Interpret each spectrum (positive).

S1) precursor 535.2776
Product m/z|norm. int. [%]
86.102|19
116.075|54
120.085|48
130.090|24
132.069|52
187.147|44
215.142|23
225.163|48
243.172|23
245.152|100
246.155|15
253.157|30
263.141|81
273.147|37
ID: Likely formula C26H38N4O8 ([M+H]+, ion C26H39N4O8+). Likely class: Polypeptides. RT = 226 s.
Fragment ions: 187.147 = C9H19N2O2+; 215.142 = C10H19N2O3+; 225.163 = C12H21N2O2+; 243.172 = C12H23N2O3+; 245.152 = C11H21N2O4+; 253.157 = C13H21N2O3+; 263.141 = C14H19N2O3+; 273.147 = C12H21N2O5+

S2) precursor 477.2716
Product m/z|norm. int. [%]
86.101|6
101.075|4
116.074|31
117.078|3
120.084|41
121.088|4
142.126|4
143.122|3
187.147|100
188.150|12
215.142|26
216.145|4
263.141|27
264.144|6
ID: Likely formula C24H36N4O6 ([M+H]+, ion C24H37N4O6+). RT = 222 s.
Chance of each structure for C24H36N4O6 [M+H]+: CCC(C)C(NC(=O)C(N)C(C)O)C(=O)NC(Cc1ccccc1)C(=O)N1CCCC1C(=O)O (in silico) 13%; CC(C)CC(NC(=O)C(N)C(C)O)C(=O)NC(Cc1ccccc1)C(=O)N1CCCC1C(=O)O (in silico) 8%; not listed 79%
Fragment ions: 187.147 = C9H19N2O2+; 215.142 = C10H19N2O3+; 263.141 = C14H19N2O3+

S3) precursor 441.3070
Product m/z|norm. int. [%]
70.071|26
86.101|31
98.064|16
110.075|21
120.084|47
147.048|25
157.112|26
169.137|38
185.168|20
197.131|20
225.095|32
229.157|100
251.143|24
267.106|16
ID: Likely formula C22H40N4O5 ([M+H]+, ion C22H41N4O5+). RT = 222 s.
Fragment ions: 185.168 = C10H21N2O+; 197.131 = C10H17N2O2+; 225.095 = C15H13O2+; 229.157 = C11H21N2O3+; 251.143 = C13H19N2O3+ (loss of C9H22N2O2)

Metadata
Organism or sample type: Mus musculus
Instrument: impact
Study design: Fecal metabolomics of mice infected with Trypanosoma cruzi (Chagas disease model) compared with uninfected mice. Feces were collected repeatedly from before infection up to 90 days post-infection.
Sample: method: LC-MS C18 positive ESI, maXis Impact; treatment: uninfected control; time: day 90 post-infection; infection phase: post; health: healthy; latitude and longitude as deposited: 32.84 N, 117.26 W; material: feces; extract: 50% methanol
Tags: Chagas, fecal, Trypanosoma cruzi
